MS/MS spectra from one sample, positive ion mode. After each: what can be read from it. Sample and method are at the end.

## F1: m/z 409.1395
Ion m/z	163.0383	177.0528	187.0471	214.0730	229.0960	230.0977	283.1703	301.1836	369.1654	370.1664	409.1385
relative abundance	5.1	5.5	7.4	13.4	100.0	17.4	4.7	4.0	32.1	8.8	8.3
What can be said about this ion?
Unknown. Retention 322 s.

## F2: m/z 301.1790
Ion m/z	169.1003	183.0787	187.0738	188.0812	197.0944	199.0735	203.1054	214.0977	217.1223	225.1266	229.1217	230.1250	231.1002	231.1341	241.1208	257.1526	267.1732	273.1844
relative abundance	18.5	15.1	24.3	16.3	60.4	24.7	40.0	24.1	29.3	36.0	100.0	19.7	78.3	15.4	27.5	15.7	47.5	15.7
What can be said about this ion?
The ion is C19H25O3+. Retention 333 s.
Peaks:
- m/z 273.1844 C18H25O2+
- m/z 257.1526 C17H21O2+
- m/z 241.1208 C16H17O2+
- m/z 231.1002 C14H15O3+
- m/z 229.1217 C15H17O2+
- m/z 225.1266 C16H17O+
- m/z 217.1223 C14H17O2+
- m/z 203.1054 C13H15O2+
- m/z 199.0735 C13H11O2+
- m/z 197.0944 C14H13O+
- m/z 187.0738 C12H11O2+
- m/z 183.0787 C13H11O+
- m/z 169.1003 C13H13+
Candidates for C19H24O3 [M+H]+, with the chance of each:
- Sageone, CC(C)c1cc2c(c(O)c1O)C1=C(CC2)C(C)(C)CCC1=O: 31%
- CC1CCCC2(C)C1=C(O)C(=O)c1cc(C(C)C)c(O)cc12: 5%
- Miltipolone, Cc1cc2c(cc(=O)c1O)C13CCCC(C)(C)C1CC2OC3: 4%
- Cc1cc2c(cc(O)c1=O)C1(C=O)CCCC(C)(C)C1CC2: 3%
- something else: 57%

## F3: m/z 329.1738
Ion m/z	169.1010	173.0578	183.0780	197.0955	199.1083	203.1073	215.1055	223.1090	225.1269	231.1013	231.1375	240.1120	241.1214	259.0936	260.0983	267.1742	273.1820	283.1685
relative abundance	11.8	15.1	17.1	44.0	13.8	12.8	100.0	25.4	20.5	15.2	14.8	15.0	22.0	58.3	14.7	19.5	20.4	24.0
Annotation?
The ion is C20H25O4+. Retention 333 s.
Peaks:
- m/z 283.1685 C19H23O2+
- m/z 273.1820 C18H25O2+
- m/z 267.1742 C19H23O+
- m/z 259.0936 C15H15O4+
- m/z 241.1214 C16H17O2+
- m/z 231.1375 C15H19O2+
- m/z 231.1013 C14H15O3+
- m/z 225.1269 C16H17O+
- m/z 223.1090 C16H15O+
- m/z 215.1055 C14H15O2+
- m/z 197.0955 C14H13O+
- m/z 183.0780 C13H11O+
- m/z 173.0578 C11H9O2+
- m/z 169.1010 C13H13+

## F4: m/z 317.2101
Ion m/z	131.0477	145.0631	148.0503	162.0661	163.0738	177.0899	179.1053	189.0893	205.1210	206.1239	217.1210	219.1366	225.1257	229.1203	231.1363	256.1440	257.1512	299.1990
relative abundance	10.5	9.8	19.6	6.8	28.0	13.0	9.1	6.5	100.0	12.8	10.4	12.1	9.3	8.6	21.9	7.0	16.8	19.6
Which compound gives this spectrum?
The ion is C20H29O3+. Retention 336 s.
Peaks:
- m/z 299.1990 C20H27O2+
- m/z 257.1512 C17H21O2+
- m/z 231.1363 C15H19O2+
- m/z 229.1203 C15H17O2+
- m/z 219.1366 C14H19O2+
- m/z 217.1210 C14H17O2+
- m/z 205.1210 C13H17O2+
- m/z 189.0893 C12H13O2+
- m/z 179.1053 C11H15O2+
- m/z 177.0899 C11H13O2+
- m/z 163.0738 C10H11O2+
- m/z 145.0631 C10H9O+
- m/z 131.0477 C9H7O+

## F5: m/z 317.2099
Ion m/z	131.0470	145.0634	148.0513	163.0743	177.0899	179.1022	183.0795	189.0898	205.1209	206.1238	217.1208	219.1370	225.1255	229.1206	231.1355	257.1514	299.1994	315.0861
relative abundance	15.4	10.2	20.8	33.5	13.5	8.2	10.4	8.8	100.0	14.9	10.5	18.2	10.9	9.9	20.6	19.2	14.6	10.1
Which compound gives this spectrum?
Ion C20H29O3+, likely [M+H]+ of C20H28O3; structure open. Retention 338 s.
Peaks:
- m/z 299.1994 C20H27O2+
- m/z 257.1514 C17H21O2+
- m/z 231.1355 C15H19O2+
- m/z 229.1206 C15H17O2+
- m/z 219.1370 C14H19O2+
- m/z 217.1208 C14H17O2+
- m/z 205.1209 C13H17O2+
- m/z 189.0898 C12H13O2+
- m/z 177.0899 C11H13O2+
- m/z 163.0743 C10H11O2+
- m/z 145.0634 C10H9O+
- m/z 131.0470 C9H7O+

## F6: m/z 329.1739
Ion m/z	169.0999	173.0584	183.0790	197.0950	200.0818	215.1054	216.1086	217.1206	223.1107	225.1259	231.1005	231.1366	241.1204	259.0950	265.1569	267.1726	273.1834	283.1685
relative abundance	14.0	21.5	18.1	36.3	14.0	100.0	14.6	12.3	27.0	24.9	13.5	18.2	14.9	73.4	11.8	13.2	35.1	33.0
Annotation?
The ion is C20H25O4+. Retention 343 s.
Peaks:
- m/z 283.1685 C19H23O2+
- m/z 273.1834 C18H25O2+
- m/z 267.1726 C19H23O+
- m/z 265.1569 C19H21O+
- m/z 259.0950 C15H15O4+
- m/z 241.1204 C16H17O2+
- m/z 231.1366 C15H19O2+
- m/z 231.1005 C14H15O3+
- m/z 225.1259 C16H17O+
- m/z 223.1107 C16H15O+
- m/z 217.1206 C14H17O2+
- m/z 215.1054 C14H15O2+
- m/z 197.0950 C14H13O+
- m/z 183.0790 C13H11O+
- m/z 173.0584 C11H9O2+
- m/z 169.0999 C13H13+

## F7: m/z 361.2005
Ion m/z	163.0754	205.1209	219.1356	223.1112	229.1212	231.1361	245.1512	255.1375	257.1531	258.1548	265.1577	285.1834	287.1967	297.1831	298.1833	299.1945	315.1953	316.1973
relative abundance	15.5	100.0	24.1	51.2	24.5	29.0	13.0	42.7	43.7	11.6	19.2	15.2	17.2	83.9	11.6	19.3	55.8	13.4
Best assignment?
Ion C21H29O5+, likely [M+H]+ of C21H28O5; structure open. Retention 346 s.
Peaks:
- m/z 315.1953 C20H27O3+
- m/z 297.1831 C20H25O2+
- m/z 287.1967 C19H27O2+
- m/z 285.1834 C19H25O2+
- m/z 265.1577 C19H21O+
- m/z 257.1531 C17H21O2+
- m/z 255.1375 C17H19O2+
- m/z 245.1512 C16H21O2+
- m/z 231.1361 C15H19O2+
- m/z 229.1212 C15H17O2+
- m/z 219.1356 C14H19O2+
- m/z 205.1209 C13H17O2+
- m/z 163.0754 C10H11O2+

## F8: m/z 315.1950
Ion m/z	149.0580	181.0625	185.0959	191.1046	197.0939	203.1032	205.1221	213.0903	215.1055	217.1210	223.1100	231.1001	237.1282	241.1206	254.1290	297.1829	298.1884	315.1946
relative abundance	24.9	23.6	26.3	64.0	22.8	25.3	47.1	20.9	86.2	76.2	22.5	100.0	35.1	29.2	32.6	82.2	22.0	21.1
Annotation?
The ion is C20H27O3+. Retention 355 s.
Peaks:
- m/z 315.1946 C20H27O3+ (precursor)
- m/z 297.1829 C20H25O2+
- m/z 241.1206 C16H17O2+
- m/z 231.1001 C14H15O3+
- m/z 217.1210 C14H17O2+
- m/z 215.1055 C14H15O2+
- m/z 213.0903 C14H13O2+
- m/z 205.1221 C13H17O2+
- m/z 197.0939 C14H13O+
- m/z 191.1046 C12H15O2+
- m/z 185.0959 C13H13O+
- m/z 149.0580 C9H9O2+

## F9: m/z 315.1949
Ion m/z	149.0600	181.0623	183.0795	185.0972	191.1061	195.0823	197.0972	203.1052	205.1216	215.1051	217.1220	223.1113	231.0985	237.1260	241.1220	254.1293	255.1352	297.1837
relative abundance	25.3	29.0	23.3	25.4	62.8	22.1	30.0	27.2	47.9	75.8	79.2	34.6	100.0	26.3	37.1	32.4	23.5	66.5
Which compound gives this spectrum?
The ion is C20H27O3+. Retention 371 s.
Peaks:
- m/z 297.1837 C20H25O2+
- m/z 255.1352 C17H19O2+
- m/z 241.1220 C16H17O2+
- m/z 237.1260 C17H17O+
- m/z 231.0985 C14H15O3+
- m/z 217.1220 C14H17O2+
- m/z 215.1051 C14H15O2+
- m/z 205.1216 C13H17O2+
- m/z 203.1052 C13H15O2+
- m/z 191.1061 C12H15O2+
- m/z 183.0795 C13H11O+
- m/z 149.0600 C9H9O2+

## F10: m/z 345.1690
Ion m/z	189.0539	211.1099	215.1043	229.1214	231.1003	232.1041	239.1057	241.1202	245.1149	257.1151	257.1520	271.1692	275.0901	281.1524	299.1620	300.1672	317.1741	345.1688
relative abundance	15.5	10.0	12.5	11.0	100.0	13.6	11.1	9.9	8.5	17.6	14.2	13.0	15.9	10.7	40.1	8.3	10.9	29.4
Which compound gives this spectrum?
Putatively Galdosol (C20H24O5, [M+H]+): CC(C)c1cc2c(c(O)c1O)C13CCCC(C)(C)C1C(OC3=O)C2=O No standard was run, so an isomer is possible. Belongs to Lipids and lipid-like molecules / Prenol lipids. Retention 386 s.
Peaks:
- m/z 345.1688 C20H25O5+ (precursor)
- m/z 317.1741 C19H25O4+
- m/z 299.1620 C19H23O3+
- m/z 281.1524 C19H21O2+
- m/z 275.0901 C15H15O5+
- m/z 271.1692 C18H23O2+
- m/z 257.1520 C17H21O2+
- m/z 257.1151 C16H17O3+
- m/z 245.1149 C15H17O3+
- m/z 241.1202 C16H17O2+
- m/z 239.1057 C16H15O2+
- m/z 231.1003 C14H15O3+
- m/z 229.1214 C15H17O2+
- m/z 215.1043 C14H15O2+
- m/z 211.1099 C15H15O+
- m/z 189.0539 C11H9O3+

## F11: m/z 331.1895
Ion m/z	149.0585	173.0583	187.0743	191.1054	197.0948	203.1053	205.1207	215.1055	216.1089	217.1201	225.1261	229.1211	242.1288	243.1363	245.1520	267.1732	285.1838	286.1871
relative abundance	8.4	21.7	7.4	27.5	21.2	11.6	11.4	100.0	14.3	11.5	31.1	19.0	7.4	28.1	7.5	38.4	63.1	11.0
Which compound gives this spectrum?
C20H26O4, seen as [M+H]+. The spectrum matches carnosol, CC(C)c1cc2c(c(O)c1O)C13CCCC(C)(C)C1CC2OC3=O (MSI level 2). A positional isomer or stereoisomer could give the same spectrum. Belongs to Prenol lipids. Retention 397 s.
Peaks:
- m/z 285.1838 C19H25O2+
- m/z 267.1732 C19H23O+
- m/z 245.1520 C16H21O2+
- m/z 243.1363 C16H19O2+
- m/z 229.1211 C15H17O2+
- m/z 225.1261 C16H17O+
- m/z 217.1201 C14H17O2+
- m/z 215.1055 C14H15O2+
- m/z 205.1207 C13H17O2+
- m/z 203.1053 C13H15O2+
- m/z 197.0948 C14H13O+
- m/z 191.1054 C12H15O2+
- m/z 187.0743 C12H11O2+
- m/z 173.0583 C11H9O2+
- m/z 149.0585 C9H9O2+

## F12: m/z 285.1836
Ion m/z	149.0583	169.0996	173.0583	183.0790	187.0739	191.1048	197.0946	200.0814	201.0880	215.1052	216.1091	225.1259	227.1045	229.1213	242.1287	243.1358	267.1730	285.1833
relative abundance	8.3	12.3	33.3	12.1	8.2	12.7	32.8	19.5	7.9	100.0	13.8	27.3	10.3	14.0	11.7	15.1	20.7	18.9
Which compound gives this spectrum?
The ion is C19H25O2+. Retention 397 s.
Peaks:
- m/z 285.1833 C19H25O2+ (precursor)
- m/z 267.1730 C19H23O+
- m/z 243.1358 C16H19O2+
- m/z 229.1213 C15H17O2+
- m/z 227.1045 C15H15O2+
- m/z 225.1259 C16H17O+
- m/z 215.1052 C14H15O2+
- m/z 201.0880 C13H13O2+
- m/z 197.0946 C14H13O+
- m/z 191.1048 C12H15O2+
- m/z 187.0739 C12H11O2+
- m/z 183.0790 C13H11O+
- m/z 173.0583 C11H9O2+
- m/z 169.0996 C13H13+
- m/z 149.0583 C9H9O2+

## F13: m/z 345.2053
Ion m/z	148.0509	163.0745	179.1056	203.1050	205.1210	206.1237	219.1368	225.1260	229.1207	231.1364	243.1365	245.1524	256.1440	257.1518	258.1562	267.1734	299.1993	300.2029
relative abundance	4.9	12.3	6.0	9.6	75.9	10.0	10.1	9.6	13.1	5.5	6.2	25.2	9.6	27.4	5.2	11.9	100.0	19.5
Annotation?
The ion is C21H29O4+. Likely class: Prenol lipids. Retention 409 s.
Peaks:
- m/z 299.1993 C20H27O2+
- m/z 267.1734 C19H23O+
- m/z 257.1518 C17H21O2+
- m/z 245.1524 C16H21O2+
- m/z 243.1365 C16H19O2+
- m/z 231.1364 C15H19O2+
- m/z 229.1207 C15H17O2+
- m/z 225.1260 C16H17O+
- m/z 219.1368 C14H19O2+
- m/z 205.1210 C13H17O2+
- m/z 203.1050 C13H15O2+
- m/z 179.1056 C11H15O2+
- m/z 163.0745 C10H11O2+

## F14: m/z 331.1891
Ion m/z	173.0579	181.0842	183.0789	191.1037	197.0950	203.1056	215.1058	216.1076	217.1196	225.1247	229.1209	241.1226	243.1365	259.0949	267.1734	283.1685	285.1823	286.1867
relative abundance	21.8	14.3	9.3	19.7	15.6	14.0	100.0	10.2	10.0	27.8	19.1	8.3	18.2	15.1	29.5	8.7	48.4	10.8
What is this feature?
Level 3: C20H26O4 | [M+H]+ | carnosol or isomer | CC(C)c1cc2c(c(O)c1O)C13CCCC(C)(C)C1CC2OC3=O. Belongs to Lipids and lipid-like molecules > Prenol lipids. Retention 410 s.
Peaks:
- m/z 285.1823 C19H25O2+
- m/z 267.1734 C19H23O+
- m/z 243.1365 C16H19O2+
- m/z 229.1209 C15H17O2+
- m/z 225.1247 C16H17O+
- m/z 217.1196 C14H17O2+
- m/z 215.1058 C14H15O2+
- m/z 203.1056 C13H15O2+
- m/z 197.0950 C14H13O+
- m/z 191.1037 C12H15O2+
- m/z 183.0789 C13H11O+
- m/z 173.0579 C11H9O2+

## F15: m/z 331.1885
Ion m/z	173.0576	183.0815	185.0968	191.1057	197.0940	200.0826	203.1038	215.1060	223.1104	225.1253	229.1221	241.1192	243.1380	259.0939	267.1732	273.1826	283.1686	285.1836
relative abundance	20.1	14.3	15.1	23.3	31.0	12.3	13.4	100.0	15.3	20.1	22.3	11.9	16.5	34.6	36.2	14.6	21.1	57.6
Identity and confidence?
C20H26O4, [M+H]+: carnosol or an isomer (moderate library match). CC(C)c1cc2c(c(O)c1O)C13CCCC(C)(C)C1CC2OC3=O. Class: Lipids and lipid-like molecules > Prenol lipids. Retention 417 s.
Peaks:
- m/z 285.1836 C19H25O2+
- m/z 267.1732 C19H23O+
- m/z 243.1380 C16H19O2+
- m/z 229.1221 C15H17O2+
- m/z 225.1253 C16H17O+
- m/z 215.1060 C14H15O2+
- m/z 203.1038 C13H15O2+
- m/z 197.0940 C14H13O+
- m/z 191.1057 C12H15O2+
- m/z 173.0576 C11H9O2+

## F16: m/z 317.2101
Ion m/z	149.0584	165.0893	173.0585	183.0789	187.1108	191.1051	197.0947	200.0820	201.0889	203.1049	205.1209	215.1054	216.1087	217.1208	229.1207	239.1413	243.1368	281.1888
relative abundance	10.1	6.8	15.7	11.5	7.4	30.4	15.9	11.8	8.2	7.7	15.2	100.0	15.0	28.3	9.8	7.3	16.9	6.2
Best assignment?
The ion is C20H29O3+. Likely class: Prenol lipids. Retention 417 s.
Peaks:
- m/z 281.1888 C20H25O+
- m/z 243.1368 C16H19O2+
- m/z 239.1413 C17H19O+
- m/z 229.1207 C15H17O2+
- m/z 217.1208 C14H17O2+
- m/z 215.1054 C14H15O2+
- m/z 205.1209 C13H17O2+
- m/z 203.1049 C13H15O2+
- m/z 201.0889 C13H13O2+
- m/z 191.1051 C12H15O2+
- m/z 187.1108 C13H15O+
- m/z 173.0585 C11H9O2+
- m/z 165.0893 C10H13O2+
- m/z 149.0584 C9H9O2+

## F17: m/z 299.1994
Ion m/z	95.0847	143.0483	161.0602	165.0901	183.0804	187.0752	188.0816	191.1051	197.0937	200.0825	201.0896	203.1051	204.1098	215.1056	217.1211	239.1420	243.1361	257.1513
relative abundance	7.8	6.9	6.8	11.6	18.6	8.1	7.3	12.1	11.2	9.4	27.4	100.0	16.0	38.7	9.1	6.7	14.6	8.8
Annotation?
The ion is C20H27O2+. Retention 421 s.
Peaks:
- m/z 257.1513 C17H21O2+
- m/z 243.1361 C16H19O2+
- m/z 239.1420 C17H19O+
- m/z 217.1211 C14H17O2+
- m/z 215.1056 C14H15O2+
- m/z 203.1051 C13H15O2+
- m/z 201.0896 C13H13O2+
- m/z 197.0937 C14H13O+
- m/z 191.1051 C12H15O2+
- m/z 187.0752 C12H11O2+
- m/z 183.0804 C13H11O+
- m/z 165.0901 C10H13O2+
- m/z 143.0483 C10H7O+
- m/z 95.0847 C7H11+

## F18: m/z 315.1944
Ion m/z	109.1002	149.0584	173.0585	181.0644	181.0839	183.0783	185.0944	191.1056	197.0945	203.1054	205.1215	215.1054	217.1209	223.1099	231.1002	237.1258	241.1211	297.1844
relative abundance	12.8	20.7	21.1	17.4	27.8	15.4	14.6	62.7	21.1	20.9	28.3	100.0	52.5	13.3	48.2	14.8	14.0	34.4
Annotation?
The ion is C20H27O3+. Retention 426 s.
Peaks:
- m/z 297.1844 C20H25O2+
- m/z 241.1211 C16H17O2+
- m/z 237.1258 C17H17O+
- m/z 231.1002 C14H15O3+
- m/z 217.1209 C14H17O2+
- m/z 215.1054 C14H15O2+
- m/z 205.1215 C13H17O2+
- m/z 203.1054 C13H15O2+
- m/z 197.0945 C14H13O+
- m/z 191.1056 C12H15O2+
- m/z 185.0944 C13H13O+
- m/z 183.0783 C13H11O+
- m/z 181.0839 C10H13O3+
- m/z 173.0585 C11H9O2+
- m/z 149.0584 C9H9O2+
- m/z 109.1002 C8H13+

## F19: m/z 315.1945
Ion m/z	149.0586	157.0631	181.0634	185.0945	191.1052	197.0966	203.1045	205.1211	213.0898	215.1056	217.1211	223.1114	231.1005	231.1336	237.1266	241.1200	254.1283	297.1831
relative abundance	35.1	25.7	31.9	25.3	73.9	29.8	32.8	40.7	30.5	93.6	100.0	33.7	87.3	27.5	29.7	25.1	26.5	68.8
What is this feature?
The ion is C20H27O3+. Retention 432 s.
Peaks:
- m/z 297.1831 C20H25O2+
- m/z 241.1200 C16H17O2+
- m/z 237.1266 C17H17O+
- m/z 231.1005 C14H15O3+
- m/z 217.1211 C14H17O2+
- m/z 215.1056 C14H15O2+
- m/z 213.0898 C14H13O2+
- m/z 205.1211 C13H17O2+
- m/z 203.1045 C13H15O2+
- m/z 191.1052 C12H15O2+
- m/z 185.0945 C13H13O+
- m/z 157.0631 C11H9O+
- m/z 149.0586 C9H9O2+

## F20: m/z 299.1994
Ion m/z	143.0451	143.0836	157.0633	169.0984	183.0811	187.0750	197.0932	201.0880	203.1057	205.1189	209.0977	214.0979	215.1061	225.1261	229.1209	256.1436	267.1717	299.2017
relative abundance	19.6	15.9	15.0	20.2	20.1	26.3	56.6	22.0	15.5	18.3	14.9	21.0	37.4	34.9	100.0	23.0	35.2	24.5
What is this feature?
The ion is C20H27O2+. Retention 435 s.
Peaks:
- m/z 299.2017 C20H27O2+ (precursor)
- m/z 267.1717 C19H23O+
- m/z 229.1209 C15H17O2+
- m/z 225.1261 C16H17O+
- m/z 215.1061 C14H15O2+
- m/z 203.1057 C13H15O2+
- m/z 201.0880 C13H13O2+
- m/z 197.0932 C14H13O+
- m/z 187.0750 C12H11O2+
- m/z 169.0984 C13H13+
- m/z 157.0633 C11H9O+
- m/z 143.0836 C11H11+
Candidates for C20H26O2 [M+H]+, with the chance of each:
- COc1c(C(C)C)cc2c(c1O)C1=C(CC2)C(C)(C)CC=C1 (in silico): 6%
- CC(C)c1c(O)ccc2c1C(=O)C=C1C(C)(C)CCCC12C: 4%
- something else: 90%

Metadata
Source given for the study: food metagenome
MS platform: maXis
Sample metadata: method: dilution 1x
Dataset: GFOP - subsets - Qemistree
Tags: food, global foodomics
Accession: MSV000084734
